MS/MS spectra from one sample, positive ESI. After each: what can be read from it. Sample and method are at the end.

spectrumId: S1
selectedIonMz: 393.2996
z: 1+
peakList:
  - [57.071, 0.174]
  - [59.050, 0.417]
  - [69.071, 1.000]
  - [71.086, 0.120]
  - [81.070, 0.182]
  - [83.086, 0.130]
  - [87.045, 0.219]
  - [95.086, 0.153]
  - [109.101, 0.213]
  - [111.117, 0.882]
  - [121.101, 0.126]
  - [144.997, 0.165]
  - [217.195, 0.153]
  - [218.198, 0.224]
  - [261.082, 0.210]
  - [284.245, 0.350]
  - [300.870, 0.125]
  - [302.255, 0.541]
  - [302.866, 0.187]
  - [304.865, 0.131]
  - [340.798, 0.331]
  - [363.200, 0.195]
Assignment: The ion is C24H41O4+. (p = 0.94). tR 1751 s.
Annotated peaks: m/z 57.071 C4H9+; m/z 59.050 C3H7O+; m/z 69.071 C5H9+; m/z 71.086 C5H11+; m/z 81.070 C6H9+; m/z 83.086 C6H11+; m/z 87.045 C4H7O2+; m/z 95.086 C7H11+; m/z 109.101 C8H13+; m/z 111.117 C8H15+; m/z 121.101 C9H13+; m/z 217.195 C16H25+

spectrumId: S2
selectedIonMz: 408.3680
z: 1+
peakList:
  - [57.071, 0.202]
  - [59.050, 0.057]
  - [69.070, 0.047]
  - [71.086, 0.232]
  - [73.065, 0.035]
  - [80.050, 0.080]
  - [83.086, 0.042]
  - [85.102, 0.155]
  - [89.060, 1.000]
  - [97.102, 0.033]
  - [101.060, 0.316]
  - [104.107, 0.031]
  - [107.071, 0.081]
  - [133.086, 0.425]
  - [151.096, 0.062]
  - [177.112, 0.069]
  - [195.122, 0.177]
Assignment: C22H50NO5+; most likely C22H46O5 as [M+NH4]+. No structure assigned. Likely class: Organooxygen compounds. (p = 0.91). tR 1770 s.
Ranked candidates for C22H46O5 [M+NH4]+: 2-[2-[2-(2-tetradecoxyethoxy)ethoxy]ethoxy]ethanol, CCCCCCCCCCCCCCOCCOCCOCCOCCO (45%); other (55%)
Annotated peaks: m/z 57.071 C4H9+; m/z 59.050 C3H7O+; m/z 69.070 C5H9+; m/z 71.086 C5H11+; m/z 83.086 C6H11+; m/z 85.102 C6H13+; m/z 101.060 C5H9O2+; m/z 107.071 C4H11O3+; m/z 151.096 C6H15O4+; m/z 195.122 C8H19O5+

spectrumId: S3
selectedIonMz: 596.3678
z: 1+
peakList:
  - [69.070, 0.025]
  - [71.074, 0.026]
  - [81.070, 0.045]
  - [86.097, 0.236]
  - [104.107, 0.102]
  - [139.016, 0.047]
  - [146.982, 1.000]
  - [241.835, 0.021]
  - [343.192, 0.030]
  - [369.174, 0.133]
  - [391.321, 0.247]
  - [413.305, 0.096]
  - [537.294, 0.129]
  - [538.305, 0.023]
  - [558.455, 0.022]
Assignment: C30H56NNaO7P+; most likely C30H56NO7P as [M+Na]+. No structure assigned. Likely class: Glycerophospholipids. (p = 0.93). tR 1754 s.
Annotated peaks: m/z 81.070 C6H9+; m/z 86.097 C5H12N+; m/z 104.107 C5H14NO+; m/z 146.982 C2H5NaO4P+

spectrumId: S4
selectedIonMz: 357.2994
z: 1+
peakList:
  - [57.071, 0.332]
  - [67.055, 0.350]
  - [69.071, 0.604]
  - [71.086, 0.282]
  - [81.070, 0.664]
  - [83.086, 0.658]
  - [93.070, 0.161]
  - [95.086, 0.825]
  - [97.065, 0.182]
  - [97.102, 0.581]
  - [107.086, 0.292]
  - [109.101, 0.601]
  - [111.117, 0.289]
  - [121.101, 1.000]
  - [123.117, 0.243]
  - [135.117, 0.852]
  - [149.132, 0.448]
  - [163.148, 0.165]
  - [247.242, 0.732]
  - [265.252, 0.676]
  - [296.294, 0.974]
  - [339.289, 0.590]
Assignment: Lipid MG 18:1 (C21H40O4, [M+H]+), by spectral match. tR 1806 s.
Annotated peaks: m/z 57.071 C4H9+; m/z 67.055 C5H7+; m/z 69.071 C5H9+; m/z 71.086 C5H11+; m/z 81.070 C6H9+; m/z 83.086 C6H11+; m/z 93.070 C7H9+; m/z 95.086 C7H11+; m/z 97.065 C6H9O+; m/z 97.102 C7H13+; m/z 107.086 C8H11+; m/z 109.101 C8H13+; m/z 111.117 C8H15+; m/z 121.101 C9H13+; m/z 123.117 C9H15+; m/z 135.117 C10H15+; m/z 149.132 C11H17+; m/z 163.148 C12H19+; m/z 247.242 C18H31+

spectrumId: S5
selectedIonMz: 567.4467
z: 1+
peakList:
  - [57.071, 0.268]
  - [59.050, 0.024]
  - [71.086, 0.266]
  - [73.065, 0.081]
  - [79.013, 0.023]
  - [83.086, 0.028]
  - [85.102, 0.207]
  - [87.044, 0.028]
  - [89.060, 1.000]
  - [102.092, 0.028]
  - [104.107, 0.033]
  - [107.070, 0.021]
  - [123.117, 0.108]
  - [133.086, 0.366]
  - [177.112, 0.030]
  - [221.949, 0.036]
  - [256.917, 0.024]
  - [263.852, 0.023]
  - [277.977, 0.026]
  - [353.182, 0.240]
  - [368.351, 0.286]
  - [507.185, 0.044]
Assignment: C30H63O9+; most likely C30H62O9 as [M+H]+. No structure assigned. Likely class: Organooxygen compounds. (p = 0.95). tR 1822 s.
Ranked candidates for C30H62O9 [M+H]+: CCCCCCCCCCCCCCOCCOCCOCCOCCOCCOCCOCCOCCO (51%); other (49%)
Annotated peaks: m/z 57.071 C4H9+; m/z 71.086 C5H11+; m/z 73.065 C4H9O+; m/z 85.102 C6H13+; m/z 89.060 C4H9O2+; m/z 123.117 C9H15+; m/z 133.086 C6H13O3+

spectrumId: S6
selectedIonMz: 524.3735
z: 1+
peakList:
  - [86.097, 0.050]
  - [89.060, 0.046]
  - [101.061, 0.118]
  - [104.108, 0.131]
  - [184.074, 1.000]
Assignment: The ion is C26H55NO7P+. Likely class: Glycerophospholipids. (p = 1.00). tR 1783 s.
Annotated peaks: m/z 86.097 C5H12N+; m/z 101.061 C5H9O2+; m/z 104.108 C5H14NO+; m/z 184.074 C5H15NO4P+

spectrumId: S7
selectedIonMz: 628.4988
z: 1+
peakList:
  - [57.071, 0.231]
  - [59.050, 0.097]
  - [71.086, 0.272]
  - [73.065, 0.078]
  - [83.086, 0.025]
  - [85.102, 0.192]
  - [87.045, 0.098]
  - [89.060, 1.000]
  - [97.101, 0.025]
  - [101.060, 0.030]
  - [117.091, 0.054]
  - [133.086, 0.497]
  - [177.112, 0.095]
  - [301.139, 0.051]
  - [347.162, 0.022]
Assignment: Level 3: related to the [M+NH4]+ ion of Polidocanol, CCCCCCCCCCCCOCCOCCOCCOCCOCCOCCOCCOCCOCCO, with +C2H4 (+28.0313 Da). 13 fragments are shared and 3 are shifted. That gives C32H66O10 ([M+NH4]+). Probably C2H4 more (chain two carbons longer, or two methyls); the site is not known. The formula is firmer than the structure. tR 1826 s.
Annotated peaks: m/z 57.071 C4H9+; m/z 71.086 C5H11+; m/z 73.065 C4H9O+; m/z 83.086 C6H11+; m/z 85.102 C6H13+; m/z 87.045 C4H7O2+; m/z 89.060 C4H9O2+; m/z 97.101 C7H13+; m/z 117.091 C6H13O2+; m/z 133.086 C6H13O3+; m/z 177.112 C8H17O4+

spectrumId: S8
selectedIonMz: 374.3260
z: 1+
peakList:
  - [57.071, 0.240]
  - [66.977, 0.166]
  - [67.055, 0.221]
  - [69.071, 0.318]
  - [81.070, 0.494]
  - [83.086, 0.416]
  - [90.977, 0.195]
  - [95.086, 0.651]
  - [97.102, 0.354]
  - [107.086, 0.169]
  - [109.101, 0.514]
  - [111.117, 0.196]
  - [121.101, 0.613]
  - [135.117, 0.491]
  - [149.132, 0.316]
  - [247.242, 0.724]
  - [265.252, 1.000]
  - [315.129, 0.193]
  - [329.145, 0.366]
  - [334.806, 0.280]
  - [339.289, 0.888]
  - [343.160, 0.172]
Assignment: [M+NH4]+ of C21H40O4. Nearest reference: MG 18:1; the fit is partial. Double-bond position and branching are not determined. Compound class: monoacylglycerol. tR 1810 s.
Annotated peaks: m/z 81.070 C6H9+; m/z 83.086 C6H11+; m/z 95.086 C7H11+; m/z 97.102 C7H13+; m/z 107.086 C8H11+; m/z 109.101 C8H13+; m/z 111.117 C8H15+; m/z 121.101 C9H13+; m/z 135.117 C10H15+; m/z 149.132 C11H17+; m/z 247.242 C18H31+; m/z 265.252 C18H33O+; m/z 339.289 C21H39O3+

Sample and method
Source: Bathymodiolus puteoserpentis
MS platform: Q Exactive
Preparation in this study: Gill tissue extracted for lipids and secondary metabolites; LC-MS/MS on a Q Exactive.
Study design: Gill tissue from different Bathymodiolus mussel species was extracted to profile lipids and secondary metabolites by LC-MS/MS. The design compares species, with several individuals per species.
Sample: material: gill tissue
Dataset: Bathymodiolus comp
